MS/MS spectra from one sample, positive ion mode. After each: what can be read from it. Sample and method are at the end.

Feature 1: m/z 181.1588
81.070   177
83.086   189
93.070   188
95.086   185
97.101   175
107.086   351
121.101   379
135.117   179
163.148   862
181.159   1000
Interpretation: Composition C12H21O+; not identified further. (p = 1.00). Retention time: 1157 s.
Peak assignments: 81.070 C6H9+; 83.086 C6H11+ (loss of C6H10O); 93.070 C7H9+ (loss of C5H12O); 95.086 C7H11+ (loss of C5H10O); 97.101 C7H13+ (loss of C5H8O); 107.086 C8H11+ (loss of C4H10O); 121.101 C9H13+ (loss of C3H8O); 135.117 C10H15+ (loss of C2H6O); 163.148 C12H19+ (loss of H2O); 181.159 C12H21O+ (precursor)

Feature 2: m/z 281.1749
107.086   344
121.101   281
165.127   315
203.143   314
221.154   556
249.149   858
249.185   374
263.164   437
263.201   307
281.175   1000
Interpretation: Composition C16H25O4+; not identified further. (p = 1.00). Retention time: 1172 s.
Peak assignments: 107.086 C8H11+; 121.101 C9H13+; 165.127 C11H17O+; 203.143 C14H19O+ (loss of C2H6O3); 221.154 C14H21O2+ (loss of C2H4O2); 249.149 C15H21O3+ (loss of CH4O); 263.164 C16H23O3+ (loss of H2O); 281.175 C16H25O4+ (precursor)

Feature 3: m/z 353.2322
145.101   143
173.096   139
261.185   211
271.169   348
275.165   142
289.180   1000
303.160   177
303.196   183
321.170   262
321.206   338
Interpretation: C20H33O5+; most likely C20H32O5 as [M+H]+. No structure assigned. (p = 0.94). Retention time: 1143 s.
Peak assignments: 145.101 C11H13+; 173.096 C12H13O+; 261.185 C17H25O2+ (loss of C3H8O3); 271.169 C18H23O2+ (loss of C2H10O3); 275.165 C17H23O3+ (loss of C3H10O2); 289.180 C18H25O3+ (loss of C2H8O2); 303.196 C19H27O3+ (loss of CH6O2); 321.206 C19H29O4+ (loss of CH4O)

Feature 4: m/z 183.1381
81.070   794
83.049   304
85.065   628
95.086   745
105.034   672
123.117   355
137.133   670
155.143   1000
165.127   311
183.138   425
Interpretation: Composition C11H19O2+; not identified further. May be an in-source fragment. (p = 1.00). Retention time: 1165 s.
Peak assignments: 81.070 C6H9+; 83.049 C5H7O+; 85.065 C5H9O+ (loss of C6H10O); 95.086 C7H11+ (loss of C4H8O2); 123.117 C9H15+ (loss of C2H4O2); 137.133 C10H17+ (loss of CH2O2); 155.143 C10H19O+ (loss of CO); 165.127 C11H17O+ (loss of H2O); 183.138 C11H19O2+ (precursor)

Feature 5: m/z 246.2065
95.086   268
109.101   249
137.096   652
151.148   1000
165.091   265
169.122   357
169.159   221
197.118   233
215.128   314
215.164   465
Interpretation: C13H28NO3+; most likely C13H24O3 as [M+NH4]+. No structure assigned. (p = 0.96). Retention time: 1142 s.
Peak assignments: 95.086 C7H11+; 109.101 C8H13+; 151.148 C11H19+ (loss of C2H9NO3); 169.122 C10H17O2+ (loss of C3H11NO); 169.159 C11H21O+ (loss of C2H7NO2); 215.164 C12H23O3+ (loss of CH5N)

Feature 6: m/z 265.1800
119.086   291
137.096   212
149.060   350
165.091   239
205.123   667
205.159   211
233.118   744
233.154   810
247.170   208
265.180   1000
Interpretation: Composition C16H25O3+; not identified further. (p = 1.00). Retention time: 1145 s.
Peak assignments: 119.086 C9H11+; 137.096 C9H13O+; 149.060 C9H9O2+; 165.091 C10H13O2+; 205.123 C13H17O2+ (loss of C3H8O); 205.159 C14H21O+ (loss of C2H4O2); 233.154 C15H21O2+ (loss of CH4O); 247.170 C16H23O2+ (loss of H2O); 265.180 C16H25O3+ (precursor)

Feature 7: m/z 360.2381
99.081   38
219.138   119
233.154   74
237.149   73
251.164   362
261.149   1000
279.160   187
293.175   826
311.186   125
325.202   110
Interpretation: C18H34NO6+; most likely C18H30O6 as [M+NH4]+. No structure assigned. (p = 0.99). Retention time: 1148 s.
Peak assignments: 233.154 C15H21O2+; 251.164 C15H23O3+; 261.149 C16H21O3+ (loss of C2H13NO3); 279.160 C16H23O4+ (loss of C2H11NO2); 293.175 C17H25O4+ (loss of CH9NO2); 311.186 C17H27O5+ (loss of CH7NO); 325.202 C18H29O5+ (loss of H2O + NH3)

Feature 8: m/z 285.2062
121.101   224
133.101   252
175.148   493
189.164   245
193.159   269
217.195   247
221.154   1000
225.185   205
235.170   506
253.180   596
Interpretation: C16H29O4+; most likely C16H28O4 as [M+H]+. No structure assigned. (p = 0.84). Retention time: 1169 s.
Peak assignments: 121.101 C9H13+; 133.101 C10H13+; 175.148 C13H19+; 189.164 C14H21+ (loss of C2H8O4); 193.159 C13H21O+ (loss of C3H8O3); 221.154 C14H21O2+ (loss of C2H8O2); 225.185 C14H25O2+ (loss of C2H4O2); 235.170 C15H23O2+ (loss of CH6O2); 253.180 C15H25O3+ (loss of CH4O)

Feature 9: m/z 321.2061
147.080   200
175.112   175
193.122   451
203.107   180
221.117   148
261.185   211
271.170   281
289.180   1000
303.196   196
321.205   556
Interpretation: Composition C19H29O4+; not identified further. (p = 1.00). Retention time: 1155 s.
Peak assignments: 147.080 C10H11O+; 175.112 C12H15O+; 193.122 C12H17O2+; 203.107 C13H15O2+; 221.117 C13H17O3+; 261.185 C17H25O2+ (loss of C2H4O2); 271.170 C18H23O2+ (loss of CH6O2); 289.180 C18H25O3+ (loss of CH4O); 303.196 C19H27O3+ (loss of H2O); 321.205 C19H29O4+ (precursor)

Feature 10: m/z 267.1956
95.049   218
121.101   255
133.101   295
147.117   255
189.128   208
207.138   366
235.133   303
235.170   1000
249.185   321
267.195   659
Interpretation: Composition C16H27O3+; not identified further. (p = 1.00). Retention time: 1174 s.
Peak assignments: 95.049 C6H7O+; 121.101 C9H13+; 133.101 C10H13+; 147.117 C11H15+; 189.128 C13H17O+ (loss of C3H10O2); 207.138 C13H19O2+ (loss of C3H8O); 235.170 C15H23O2+ (loss of CH4O); 249.185 C16H25O2+ (loss of H2O); 267.195 C16H27O3+ (precursor)

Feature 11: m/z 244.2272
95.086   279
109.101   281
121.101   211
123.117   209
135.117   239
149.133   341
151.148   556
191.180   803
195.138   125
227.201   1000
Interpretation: Composition C14H30NO2+; not identified further. (p = 1.00). Retention time: 1154 s.
Peak assignments: 95.086 C7H11+; 109.101 C8H13+; 121.101 C9H13+; 123.117 C9H15+; 149.133 C11H17+ (loss of C3H13NO2); 151.148 C11H19+ (loss of C3H11NO2); 191.180 C14H23+ (loss of 2 H2O + NH3); 227.201 C14H27O2+ (loss of NH3)

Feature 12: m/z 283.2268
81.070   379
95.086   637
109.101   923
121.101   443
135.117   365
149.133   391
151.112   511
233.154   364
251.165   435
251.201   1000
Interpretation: Composition C17H31O3+; not identified further. (p = 0.99). Retention time: 1166 s.
Peak assignments: 81.070 C6H9+; 95.086 C7H11+; 109.101 C8H13+; 121.101 C9H13+; 135.117 C10H15+; 149.133 C11H17+; 151.112 C10H15O+; 251.201 C16H27O2+ (loss of CH4O)

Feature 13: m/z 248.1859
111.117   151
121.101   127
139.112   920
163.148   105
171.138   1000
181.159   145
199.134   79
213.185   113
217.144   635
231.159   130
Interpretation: C12H26NO4+; most likely C12H22O4 as [M+NH4]+. No structure assigned. (p = 0.99). Retention time: 1164 s.
Peak assignments: 111.117 C8H15+; 121.101 C9H13+; 139.112 C9H15O+; 171.138 C10H19O2+ (loss of C2H7NO2); 199.134 C11H19O3+ (loss of CH7NO); 217.144 C11H21O4+ (loss of CH5N); 231.159 C12H23O4+ (loss of NH3)

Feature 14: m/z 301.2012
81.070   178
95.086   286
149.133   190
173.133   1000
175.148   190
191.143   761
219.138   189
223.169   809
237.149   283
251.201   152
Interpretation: C16H29O5+; most likely C16H28O5 as [M+H]+. No structure assigned. (p = 0.95). Retention time: 1158 s.
Peak assignments: 81.070 C6H9+; 95.086 C7H11+; 149.133 C11H17+; 173.133 C13H17+; 175.148 C13H19+; 191.143 C13H19O+; 219.138 C14H19O2+ (loss of C2H10O3); 223.169 C14H23O2+ (loss of C2H6O3); 237.149 C14H21O3+ (loss of C2H8O2)

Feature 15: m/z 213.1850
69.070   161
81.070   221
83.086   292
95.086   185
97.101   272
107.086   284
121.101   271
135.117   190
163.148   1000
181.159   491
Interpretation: Composition C13H25O2+; not identified further. (p = 1.00). Retention time: 1155 s.
Candidates for C13H26O3 [M+H-H2O]+, with the chance of each: methyl 5-hydroxydodecanoate, CCCCCCCC(O)CCCC(=O)OC (0.07); methyl 10-hydroxydodecanoate, CCC(O)CCCCCCCCC(=O)OC (0.05); methyl 4-hydroxydodecanoate, CCCCCCCCC(O)CCC(=O)OC (0.03); not listed (0.85)
Peak assignments: 69.070 C5H9+; 81.070 C6H9+; 83.086 C6H11+; 95.086 C7H11+; 97.101 C7H13+; 107.086 C8H11+; 135.117 C10H15+ (loss of C3H10O2); 163.148 C12H19+ (loss of CH6O2); 181.159 C12H21O+ (loss of CH4O)

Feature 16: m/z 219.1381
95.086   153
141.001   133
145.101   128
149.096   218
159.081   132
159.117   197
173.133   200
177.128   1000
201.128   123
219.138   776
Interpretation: Composition C14H19O2+; not identified further. (p = 1.00) May be an in-source fragment of scan 14. Retention time: 1155 s.
Peak assignments: 95.086 C7H11+; 145.101 C11H13+ (loss of C3H6O2); 149.096 C10H13O+ (loss of C4H6O); 159.081 C11H11O+ (loss of C3H8O); 159.117 C12H15+ (loss of C2H4O2); 173.133 C13H17+ (loss of CH2O2); 177.128 C12H17O+ (loss of C2H2O); 201.128 C14H17O+ (loss of H2O); 219.138 C14H19O2+ (precursor)

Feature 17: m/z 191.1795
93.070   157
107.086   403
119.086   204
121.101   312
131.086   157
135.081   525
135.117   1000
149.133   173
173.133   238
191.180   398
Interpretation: Composition C14H23+; not identified further. (p = 0.98). Retention time: 1145 s.
Peak assignments: 93.070 C7H9+ (loss of C7H14); 107.086 C8H11+ (loss of C6H12); 119.086 C9H11+ (loss of C5H12); 121.101 C9H13+ (loss of C5H10); 135.117 C10H15+ (loss of C4H8); 149.133 C11H17+ (loss of C3H6); 191.180 C14H23+ (precursor)

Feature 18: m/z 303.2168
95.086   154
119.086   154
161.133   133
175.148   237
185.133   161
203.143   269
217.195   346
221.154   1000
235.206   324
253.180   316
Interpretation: C16H31O5+; most likely C16H30O5 as [M+H]+. No structure assigned. (p = 0.96). Retention time: 1157 s.
Peak assignments: 95.086 C7H11+; 119.086 C9H11+; 161.133 C12H17+; 175.148 C13H19+; 185.133 C14H17+; 203.143 C14H19O+; 221.154 C14H21O2+ (loss of C2H10O3); 253.180 C15H25O3+ (loss of CH6O2)

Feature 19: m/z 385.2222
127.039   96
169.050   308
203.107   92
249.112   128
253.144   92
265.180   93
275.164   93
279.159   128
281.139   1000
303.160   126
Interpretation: Composition C20H33O7+; not identified further. (p = 0.97). Retention time: 1164 s.
Peak assignments: 127.039 C6H7O3+; 169.050 C8H9O4+; 203.107 C13H15O2+; 253.144 C14H21O4+; 265.180 C16H25O3+; 275.164 C17H23O3+; 279.159 C16H23O4+; 281.139 C15H21O5+; 303.160 C18H23O4+ (loss of C2H10O3)

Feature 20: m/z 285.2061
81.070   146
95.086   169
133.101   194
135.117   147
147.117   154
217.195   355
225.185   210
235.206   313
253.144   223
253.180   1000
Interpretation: Composition C16H29O4+; not identified further. (p = 1.00). Retention time: 1147 s.
Peak assignments: 81.070 C6H9+; 95.086 C7H11+; 133.101 C10H13+; 135.117 C10H15+; 147.117 C11H15+; 225.185 C14H25O2+ (loss of C2H4O2); 253.180 C15H25O3+ (loss of CH4O)

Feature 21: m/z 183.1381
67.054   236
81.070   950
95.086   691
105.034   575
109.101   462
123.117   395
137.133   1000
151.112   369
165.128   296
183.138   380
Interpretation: C11H19O2+; most likely C11H18O2 as [M+H]+. No structure assigned. (p = 0.81). Retention time: 1144 s.
Peak assignments: 67.054 C5H7+; 81.070 C6H9+; 95.086 C7H11+ (loss of C4H8O2); 109.101 C8H13+ (loss of C3H6O2); 123.117 C9H15+ (loss of C2H4O2); 137.133 C10H17+ (loss of CH2O2); 151.112 C10H15O+ (loss of CH4O); 165.128 C11H17O+ (loss of H2O); 183.138 C11H19O2+ (precursor)

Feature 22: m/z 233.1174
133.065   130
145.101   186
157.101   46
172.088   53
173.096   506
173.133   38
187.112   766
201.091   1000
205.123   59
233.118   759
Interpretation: Composition C14H17O3+; not identified further. (p = 1.00). Retention time: 1156 s.
Peak assignments: 133.065 C9H9O+; 145.101 C11H13+ (loss of C3H4O3); 157.101 C12H13+ (loss of C2H4O3); 173.096 C12H13O+ (loss of C2H4O2); 187.112 C13H15O+ (loss of CH2O2); 201.091 C13H13O2+ (loss of CH4O); 205.123 C13H17O2+ (loss of CO); 233.118 C14H17O3+ (precursor)

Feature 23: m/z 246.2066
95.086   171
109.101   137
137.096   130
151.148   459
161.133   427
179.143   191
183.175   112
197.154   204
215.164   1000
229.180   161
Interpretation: Composition C13H28NO3+; not identified further. (p = 1.00). Retention time: 1164 s.
Peak assignments: 95.086 C7H11+; 109.101 C8H13+; 151.148 C11H19+ (loss of C2H9NO3); 161.133 C12H17+ (loss of CH11NO3); 179.143 C12H19O+ (loss of CH9NO2); 183.175 C12H23O+ (loss of CH5NO2); 197.154 C12H21O2+ (loss of CH7NO); 215.164 C12H23O3+ (loss of CH5N); 229.180 C13H25O3+ (loss of NH3)

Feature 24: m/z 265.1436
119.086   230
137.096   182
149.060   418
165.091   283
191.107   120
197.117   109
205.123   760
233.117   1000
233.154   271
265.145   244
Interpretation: Composition C15H21O4+; not identified further. (p = 1.00). Retention time: 1148 s.
Peak assignments: 119.086 C9H11+; 137.096 C9H13O+; 149.060 C9H9O2+; 165.091 C10H13O2+; 191.107 C12H15O2+ (loss of C3H6O2); 197.117 C11H17O3+ (loss of C4H4O); 205.123 C13H17O2+ (loss of C2H4O2); 233.117 C14H17O3+ (loss of CH4O); 265.145 C15H21O4+ (precursor)

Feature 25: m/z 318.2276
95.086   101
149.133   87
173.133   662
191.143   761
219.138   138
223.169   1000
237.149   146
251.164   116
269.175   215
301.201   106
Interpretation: Composition C16H32NO5+; not identified further. (p = 1.00). Retention time: 1150 s.
Peak assignments: 95.086 C7H11+; 149.133 C11H17+; 173.133 C13H17+; 191.143 C13H19O+; 219.138 C14H19O2+ (loss of C2H13NO3); 223.169 C14H23O2+ (loss of C2H9NO3); 237.149 C14H21O3+ (loss of C2H11NO2); 251.164 C15H23O3+ (loss of CH9NO2); 269.175 C15H25O4+ (loss of CH7NO); 301.201 C16H29O5+ (loss of NH3)

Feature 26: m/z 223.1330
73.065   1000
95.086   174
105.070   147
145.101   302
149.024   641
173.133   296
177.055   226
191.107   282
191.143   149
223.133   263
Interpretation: Composition C13H19O3+; not identified further. (p = 1.00). Retention time: 1163 s.
Peak assignments: 73.065 C4H9O+; 95.086 C7H11+; 105.070 C8H9+; 145.101 C11H13+ (loss of C2H6O3); 191.107 C12H15O2+ (loss of CH4O); 223.133 C13H19O3+ (precursor)

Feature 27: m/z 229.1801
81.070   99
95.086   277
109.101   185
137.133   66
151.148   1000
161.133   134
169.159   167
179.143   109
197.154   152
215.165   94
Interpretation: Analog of FA 12:1;O; mass difference +14.0157, +CH2. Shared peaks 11, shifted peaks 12. So [M+H]+ of C13H24O3. Treat the relationship as a lead only. Retention time: 1172 s.
Peak assignments: 81.070 C6H9+; 95.086 C7H11+; 109.101 C8H13+; 137.133 C10H17+ (loss of C3H8O3); 151.148 C11H19+ (loss of C2H6O3); 161.133 C12H17+ (loss of CH8O3); 169.159 C11H21O+ (loss of C2H4O2); 179.143 C12H19O+ (loss of CH6O2); 197.154 C12H21O2+ (loss of CH4O)

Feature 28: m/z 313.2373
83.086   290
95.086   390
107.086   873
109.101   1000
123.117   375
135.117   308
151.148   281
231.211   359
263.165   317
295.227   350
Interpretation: C18H33O4+; most likely C18H32O4 as [M+H]+. No structure assigned. (p = 0.79). Retention time: 1143 s.
Peak assignments: 83.086 C6H11+; 95.086 C7H11+; 107.086 C8H11+; 109.101 C8H13+; 123.117 C9H15+; 135.117 C10H15+; 151.148 C11H19+; 231.211 C17H27+ (loss of CH6O4); 295.227 C18H31O3+ (loss of H2O)

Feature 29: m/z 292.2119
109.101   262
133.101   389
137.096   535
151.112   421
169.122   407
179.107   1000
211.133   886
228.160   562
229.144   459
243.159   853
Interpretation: Composition C14H30NO5+; not identified further. (p = 0.98). Retention time: 1145 s.
Peak assignments: 109.101 C8H13+; 133.101 C10H13+; 137.096 C9H13O+; 151.112 C10H15O+; 179.107 C11H15O2+; 211.133 C12H19O3+ (loss of C2H11NO2); 228.160 C12H22NO3+ (loss of C2H8O2); 229.144 C12H21O4+ (loss of C2H9NO); 243.159 C13H23O4+ (loss of CH7NO)

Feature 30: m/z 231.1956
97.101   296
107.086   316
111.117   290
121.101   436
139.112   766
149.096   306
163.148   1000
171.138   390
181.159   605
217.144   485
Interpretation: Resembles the [M+H]+ spectrum of 12-Hydroxy lauric acid (O=C(O)CCCCCCCCCCCO, m/z 217.1798); the precursor differs by +CH2. (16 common, 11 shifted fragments) That gives C13H26O3 ([M+H]+). Treat the relationship as a lead only. Retention time: 1155 s.
Peak assignments: 97.101 C7H13+; 107.086 C8H11+; 111.117 C8H15+; 121.101 C9H13+; 163.148 C12H19+ (loss of CH8O3); 181.159 C12H21O+ (loss of CH6O2)

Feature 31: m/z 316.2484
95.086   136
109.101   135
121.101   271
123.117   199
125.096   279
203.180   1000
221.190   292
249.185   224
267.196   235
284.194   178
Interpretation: Composition C17H34NO4+; not identified further. (p = 1.00). Retention time: 1162 s.
Peak assignments: 95.086 C7H11+; 109.101 C8H13+; 121.101 C9H13+; 123.117 C9H15+; 125.096 C8H13O+; 203.180 C15H23+; 221.190 C15H25O+ (loss of C2H9NO3); 249.185 C16H25O2+ (loss of CH9NO2); 267.196 C16H27O3+ (loss of CH7NO)

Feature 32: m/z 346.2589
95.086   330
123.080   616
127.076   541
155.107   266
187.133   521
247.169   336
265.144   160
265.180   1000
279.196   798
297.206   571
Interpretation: C18H36NO5+; most likely C18H32O5 as [M+NH4]+. No structure assigned. (p = 0.99). Retention time: 1173 s.
Peak assignments: 95.086 C7H11+; 123.080 C8H11O+; 127.076 C7H11O2+; 155.107 C9H15O2+; 187.133 C10H19O3+; 247.169 C16H23O2+ (loss of C2H13NO3); 265.180 C16H25O3+ (loss of C2H11NO2); 279.196 C17H27O3+ (loss of CH9NO2); 297.206 C17H29O4+ (loss of CH7NO)

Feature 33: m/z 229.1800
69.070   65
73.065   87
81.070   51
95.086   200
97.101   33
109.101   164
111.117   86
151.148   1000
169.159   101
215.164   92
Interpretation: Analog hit: 3-hydroxy-8-undecenoic acid | CCC=CCCCCC(O)CC(=O)O | [M+H]+ | delta +28.0313 | +C2H4. 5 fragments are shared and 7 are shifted. That gives C13H24O3 ([M+H]+). The formula is firmer than the structure. Retention time: 1151 s.
Peak assignments: 69.070 C5H9+; 81.070 C6H9+; 95.086 C7H11+; 97.101 C7H13+; 109.101 C8H13+; 111.117 C8H15+; 151.148 C11H19+ (loss of C2H6O3); 169.159 C11H21O+ (loss of C2H4O2)

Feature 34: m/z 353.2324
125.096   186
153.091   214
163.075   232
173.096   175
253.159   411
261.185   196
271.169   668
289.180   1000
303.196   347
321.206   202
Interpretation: C20H33O5+; most likely C20H32O5 as [M+H]+. No structure assigned. (p = 0.93). Retention time: 1165 s.
Peak assignments: 125.096 C8H13O+; 153.091 C9H13O2+; 163.075 C10H11O2+; 173.096 C12H13O+; 253.159 C18H21O+; 261.185 C17H25O2+ (loss of C3H8O3); 271.169 C18H23O2+ (loss of C2H10O3); 289.180 C18H25O3+ (loss of C2H8O2); 303.196 C19H27O3+ (loss of CH6O2); 321.206 C19H29O4+ (loss of CH4O)

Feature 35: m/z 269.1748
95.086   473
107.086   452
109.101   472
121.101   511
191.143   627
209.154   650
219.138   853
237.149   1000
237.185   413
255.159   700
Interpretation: C15H25O4+; most likely C15H24O4 as [M+H]+. No structure assigned. (p = 0.72). Retention time: 1142 s.
Peak assignments: 95.086 C7H11+; 107.086 C8H11+; 109.101 C8H13+; 121.101 C9H13+; 191.143 C13H19O+ (loss of C2H6O3); 209.154 C13H21O2+ (loss of C2H4O2); 219.138 C14H19O2+ (loss of CH6O2); 237.149 C14H21O3+ (loss of CH4O); 255.159 C14H23O4+ (loss of CH2)

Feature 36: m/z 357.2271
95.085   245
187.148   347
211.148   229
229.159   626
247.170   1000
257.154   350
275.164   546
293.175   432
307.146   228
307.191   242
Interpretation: C19H33O6+; most likely C19H32O6 as [M+H]+. No structure assigned. (p = 0.97). Retention time: 1141 s.
Peak assignments: 95.085 C7H11+; 187.148 C14H19+; 211.148 C16H19+; 229.159 C16H21O+; 247.170 C16H23O2+; 257.154 C17H21O2+; 275.164 C17H23O3+ (loss of C2H10O3); 293.175 C17H25O4+ (loss of C2H8O2); 307.191 C18H27O4+ (loss of CH6O2)

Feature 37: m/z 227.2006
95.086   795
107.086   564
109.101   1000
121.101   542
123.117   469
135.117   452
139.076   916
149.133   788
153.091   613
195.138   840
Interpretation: C14H27O2+; most likely C14H26O2 as [M+H]+. No structure assigned. (p = 0.92). Retention time: 1148 s.
Peak assignments: 95.086 C7H11+; 107.086 C8H11+; 109.101 C8H13+; 121.101 C9H13+; 123.117 C9H15+; 149.133 C11H17+ (loss of C3H10O2)

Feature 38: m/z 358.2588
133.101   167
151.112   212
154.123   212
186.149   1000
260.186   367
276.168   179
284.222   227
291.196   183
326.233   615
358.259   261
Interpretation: C19H36NO5+; most likely C19H35NO5 as [M+H]+. No structure assigned. (p = 0.93). Retention time: 1158 s.
Peak assignments: 133.101 C10H13+; 151.112 C10H15O+; 154.123 C9H16NO+; 186.149 C10H20NO2+; 260.186 C13H26NO4+ (loss of C6H10O); 284.222 C16H30NO3+ (loss of C3H6O2); 291.196 C18H27O3+ (loss of CH9NO2); 326.233 C18H32NO4+ (loss of CH4O); 358.259 C19H36NO5+ (precursor)

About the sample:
Source given for the study: environmental samples
Preparation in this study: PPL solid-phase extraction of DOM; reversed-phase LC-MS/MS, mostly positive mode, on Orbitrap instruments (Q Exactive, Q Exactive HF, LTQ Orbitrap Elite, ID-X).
Extract: PPL solid-phase extraction
Method: laboratory 24
Material: algae extract 45% in marine DOM
Dataset: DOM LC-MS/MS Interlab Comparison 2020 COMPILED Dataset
